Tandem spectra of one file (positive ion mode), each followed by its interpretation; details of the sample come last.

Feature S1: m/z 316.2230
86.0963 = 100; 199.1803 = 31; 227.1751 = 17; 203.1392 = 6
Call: Ion C15H30N3O4+, likely [M+H]+ of C15H29N3O4; structure open. Observed at 3.7 min.
Peaks:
- 86.0963: C5H12N+
- 199.1803: C11H23N2O+
- 203.1392: C9H19N2O3+
- 227.1751: C12H23N2O2+ loss of C3H7NO2
Possible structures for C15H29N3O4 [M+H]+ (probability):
- Ile-Ile-Ala, CCC(C)C(N)C(=O)NC(C(=O)NC(C)C(=O)O)C(C)CC (0.09)
- Leu-Leu-Ala, CC(C)CC(N)C(=O)NC(CC(C)C)C(=O)NC(C)C(=O)O (0.06)
- Ile-Leu-Ala, CCC(C)C(N)C(=O)NC(CC(C)C)C(=O)NC(C)C(=O)O (0.06)
- Leu-Ile-Ala, CCC(C)C(NC(=O)C(N)CC(C)C)C(=O)NC(C)C(=O)O (0.05)
- none of these (0.74)

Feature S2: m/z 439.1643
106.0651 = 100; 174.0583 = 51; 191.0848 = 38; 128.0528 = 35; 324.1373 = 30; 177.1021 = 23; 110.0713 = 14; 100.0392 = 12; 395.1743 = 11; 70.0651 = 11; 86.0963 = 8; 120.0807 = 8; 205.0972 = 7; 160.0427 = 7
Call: Ion C19H27N4O6S+, likely [M+H]+ of C19H26N4O6S; structure open. Observed at 3.7 min.
Peaks:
- 70.0651: C4H8N+
- 86.0963: C5H12N+
- 100.0392: C4H6NO2+
- 106.0651: C7H8N+
- 110.0713: C5H8N3+
- 120.0807: C8H10N+
- 128.0528: C6H10NS+
- 160.0427: C6H10NO2S+
- 174.0583: C7H12NO2S+
- 177.1021: C10H13N2O+
- 205.0972: C11H13N2O2+
- 324.1373: C15H22N3O3S+
- 395.1743: C18H27N4O4S+ loss of CO2

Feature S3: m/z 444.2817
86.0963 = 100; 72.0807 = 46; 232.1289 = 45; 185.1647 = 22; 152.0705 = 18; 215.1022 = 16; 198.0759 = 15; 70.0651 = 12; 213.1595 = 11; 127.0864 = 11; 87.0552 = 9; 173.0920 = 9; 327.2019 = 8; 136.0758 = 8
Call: Ion C20H38N5O6+, likely [M+H]+ of C20H37N5O6; structure open. Observed at 3.7 min.
Peaks:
- 70.0651: C4H8N+
- 72.0807: C4H10N+
- 86.0963: C5H12N+
- 87.0552: C3H7N2O+
- 127.0864: C6H11N2O+
- 136.0758: C8H10NO+
- 152.0705: C8H10NO2+
- 173.0920: C7H13N2O3+
- 185.1647: C10H21N2O+
- 198.0759: C9H12NO4+
- 213.1595: C11H21N2O2+
- 215.1022: C9H15N2O4+
- 232.1289: C9H18N3O4+
- 327.2019: C15H27N4O4+
Possible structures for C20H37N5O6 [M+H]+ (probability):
- CCC(C)C(N)C(=O)NC(C(=O)NC(CC(N)=O)C(=O)NC(C(=O)O)C(C)C)C(C)C (in silico) (0.08)
- CC(C)CC(N)C(=O)NC(C(=O)NC(CC(N)=O)C(=O)NC(C(=O)O)C(C)C)C(C)C (in silico) (0.03)
- none of these (0.89)

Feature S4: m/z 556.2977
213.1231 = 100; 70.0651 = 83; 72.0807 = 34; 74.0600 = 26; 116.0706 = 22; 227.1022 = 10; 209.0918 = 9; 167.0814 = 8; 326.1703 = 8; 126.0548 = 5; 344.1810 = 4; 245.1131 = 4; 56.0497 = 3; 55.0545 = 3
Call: Ion C25H42N5O9+, likely [M+H]+ of C25H41N5O9; structure open. Observed at 3.7 min.
Peaks:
- 70.0651: C4H8N+
- 72.0807: C4H10N+
- 74.0600: C3H8NO+
- 116.0706: C5H10NO2+
- 126.0548: C6H8NO2+
- 167.0814: C8H11N2O2+
- 209.0918: C10H13N2O3+
- 213.1231: C10H17N2O3+
- 227.1022: C10H15N2O4+
- 326.1703: C15H24N3O5+
- 344.1810: C15H26N3O6+
Possible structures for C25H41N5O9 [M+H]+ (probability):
- CC(=O)NC(C(=O)NC(C(=O)NC(C(=O)N1CCCC1C(=O)N1CCCC1C(=O)O)C(C)C)C(C)O)C(C)O (in silico) (0.20)
- none of these (0.80)

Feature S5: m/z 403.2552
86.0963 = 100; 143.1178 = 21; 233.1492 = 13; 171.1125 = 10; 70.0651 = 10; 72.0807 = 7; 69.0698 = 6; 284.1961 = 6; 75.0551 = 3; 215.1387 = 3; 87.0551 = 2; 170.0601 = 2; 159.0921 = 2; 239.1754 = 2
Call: Ion C18H35N4O6+, likely [M+H]+ of C18H34N4O6; structure open. Observed at 3.7 min.
Peaks:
- 69.0698: C5H9+
- 70.0651: C4H8N+
- 72.0807: C4H10N+
- 86.0963: C5H12N+
- 143.1178: C7H15N2O+
- 171.1125: C8H15N2O2+
- 233.1492: C10H21N2O4+
- 284.1961: C14H26N3O3+

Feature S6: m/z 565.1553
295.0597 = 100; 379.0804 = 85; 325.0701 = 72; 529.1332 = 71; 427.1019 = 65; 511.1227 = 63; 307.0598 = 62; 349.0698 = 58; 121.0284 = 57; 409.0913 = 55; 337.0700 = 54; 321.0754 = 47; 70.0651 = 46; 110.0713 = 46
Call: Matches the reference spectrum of Isoschaftoside. Formula C26H28O14, ion [M+H]+, structure O=c1cc(-c2ccc(O)cc2)oc2c(C3OC(CO)C(O)C(O)C3O)c(O)c(C3OCC(O)C(O)C3O)c(O)c12. The isomer Schaftoside (O=c1cc(-c2ccc(O)cc2)oc2c(C3OCC(O)C(O)C3O)c(O)c(C3OC(CO)C(O)C(O)C3O)c(O)c12) fits about as well. Observed at 3.8 min.
Peaks:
- 121.0284: C7H5O2+
- 295.0597: C17H11O5+
- 307.0598: C18H11O5+
- 321.0754: C19H13O5+
- 325.0701: C18H13O6+
- 337.0700: C19H13O6+
- 427.1019: C22H19O9+
- 511.1227: C26H23O11+ loss of 3 H2O
- 529.1332: C26H25O12+ loss of 2 H2O

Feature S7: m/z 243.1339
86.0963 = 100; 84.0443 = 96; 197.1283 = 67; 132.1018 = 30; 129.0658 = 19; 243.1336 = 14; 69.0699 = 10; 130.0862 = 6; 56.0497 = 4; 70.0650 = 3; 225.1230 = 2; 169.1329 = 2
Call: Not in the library, but it fragments like Pyroglutamylvaline (CC(C)C(NC(=O)C1CCC(=O)N1)C(=O)O) offset by +14.0157 = +CH2. Ion C11H19N2O4+, neutral C11H18N2O4. Likely change: one more CH2 (methylated form or homolog). The formula is firmer than the structure. Observed at 3.8 min.
Peaks:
- 56.0497: C3H6N+
- 69.0699: C5H9+
- 70.0650: C4H8N+
- 84.0443: C4H6NO+
- 86.0963: C5H12N+
- 129.0658: C5H9N2O2+
- 130.0862: C6H12NO2+
- 132.1018: C6H14NO2+
- 169.1329: C9H17N2O+ loss of C2H2O3
- 197.1283: C10H17N2O2+ loss of CH2O2
- 225.1230: C11H17N2O3+ loss of H2O
- 243.1336: C11H19N2O4+ precursor

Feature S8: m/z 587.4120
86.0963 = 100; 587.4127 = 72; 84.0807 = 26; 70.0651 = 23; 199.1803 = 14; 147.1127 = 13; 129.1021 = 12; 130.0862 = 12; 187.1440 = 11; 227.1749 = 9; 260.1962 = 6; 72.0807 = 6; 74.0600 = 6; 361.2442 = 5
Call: Ion C28H55N6O7+, likely [M+H]+ of C28H54N6O7; structure open. Likely class: Carboxylic acids and derivatives. Observed at 3.8 min.
Peaks:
- 70.0651: C4H8N+
- 72.0807: C4H10N+
- 74.0600: C3H8NO+
- 84.0807: C5H10N+
- 86.0963: C5H12N+
- 129.1021: C6H13N2O+
- 130.0862: C6H12NO2+
- 147.1127: C6H15N2O2+
- 187.1440: C9H19N2O2+
- 199.1803: C11H23N2O+
- 227.1749: C12H23N2O2+
- 260.1962: C12H26N3O3+
- 361.2442: C16H33N4O5+
- 587.4127: C28H55N6O7+ precursor

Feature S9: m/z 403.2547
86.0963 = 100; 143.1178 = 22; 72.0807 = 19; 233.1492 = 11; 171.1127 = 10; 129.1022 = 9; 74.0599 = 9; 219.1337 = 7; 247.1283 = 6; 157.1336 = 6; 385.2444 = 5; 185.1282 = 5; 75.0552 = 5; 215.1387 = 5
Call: Ion C18H35N4O6+, likely [M+H]+ of C18H34N4O6; structure open. Observed at 3.8 min.
Peaks:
- 72.0807: C4H10N+
- 74.0599: C3H8NO+
- 75.0552: C2H7N2O+
- 86.0963: C5H12N+
- 129.1022: C6H13N2O+
- 143.1178: C7H15N2O+
- 157.1336: C8H17N2O+
- 171.1127: C8H15N2O2+
- 185.1282: C9H17N2O2+
- 215.1387: C10H19N2O3+
- 219.1337: C9H19N2O4+
- 233.1492: C10H21N2O4+
- 247.1283: C10H19N2O5+
- 385.2444: C18H33N4O5+ loss of H2O

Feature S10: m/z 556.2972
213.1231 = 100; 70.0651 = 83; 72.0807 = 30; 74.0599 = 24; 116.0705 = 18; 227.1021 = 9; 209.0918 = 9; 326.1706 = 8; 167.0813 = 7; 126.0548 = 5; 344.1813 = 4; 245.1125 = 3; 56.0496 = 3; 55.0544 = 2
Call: Ion C25H42N5O9+, likely [M+H]+ of C25H41N5O9; structure open. Likely class: Polypeptides. Observed at 3.8 min.
Peaks:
- 70.0651: C4H8N+
- 72.0807: C4H10N+
- 74.0599: C3H8NO+
- 116.0705: C5H10NO2+
- 126.0548: C6H8NO2+
- 167.0813: C8H11N2O2+
- 209.0918: C10H13N2O3+
- 213.1231: C10H17N2O3+
- 227.1021: C10H15N2O4+
- 326.1706: C15H24N3O5+
- 344.1813: C15H26N3O6+
Possible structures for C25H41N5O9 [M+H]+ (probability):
- CC(=O)NC(C(=O)NC(C(=O)NC(C(=O)N1CCCC1C(=O)N1CCCC1C(=O)O)C(C)C)C(C)O)C(C)O (in silico) (0.20)
- none of these (0.80)

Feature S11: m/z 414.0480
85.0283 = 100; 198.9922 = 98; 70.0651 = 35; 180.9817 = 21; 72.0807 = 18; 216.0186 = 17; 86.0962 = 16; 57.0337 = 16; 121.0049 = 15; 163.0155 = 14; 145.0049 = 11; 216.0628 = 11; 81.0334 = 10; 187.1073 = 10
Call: Composition C12H23Cl3NO8+; not identified further. Observed at 3.9 min.
Peaks:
- 57.0337: C3H5O+
- 81.0334: C5H5O+
- 85.0283: C4H5O2+
- 121.0049: C4H6ClO2+
- 145.0049: C6H6ClO2+
- 163.0155: C6H8ClO3+
- 180.9817: C6H7Cl2O2+
- 198.9922: C6H9Cl2O3+
- 216.0186: C6H12Cl2NO3+
- 216.0628: C6H15ClNO5+

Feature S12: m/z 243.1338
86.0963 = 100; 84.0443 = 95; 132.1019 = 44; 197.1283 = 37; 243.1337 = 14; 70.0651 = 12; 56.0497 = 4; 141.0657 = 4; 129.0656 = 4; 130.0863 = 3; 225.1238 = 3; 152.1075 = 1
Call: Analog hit: Pyroglutamylvaline | CC(C)C(NC(=O)C1CCC(=O)N1)C(=O)O | [M+H]+ | delta +14.0157 | +CH2. Ion C11H19N2O4+, neutral C11H18N2O4. Suggests one more CH2 (methylated form or homolog). The formula is firmer than the structure. Observed at 3.9 min.
Peaks:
- 56.0497: C3H6N+
- 70.0651: C4H8N+
- 84.0443: C4H6NO+
- 86.0963: C5H12N+
- 129.0656: C5H9N2O2+
- 130.0863: C6H12NO2+
- 132.1019: C6H14NO2+
- 152.1075: C9H14NO+ loss of C2H5NO3
- 197.1283: C10H17N2O2+ loss of CH2O2
- 225.1238: C11H17N2O3+ loss of H2O
- 243.1337: C11H19N2O4+ precursor

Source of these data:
Sample origin: Mus musculus
MS platform: Q Exactive
Material: cecum
Extract: 70% methanol
Dataset: BAAT knockout mouse metabolome
Tags: Mouse, bile acid, BAAT
MassIVE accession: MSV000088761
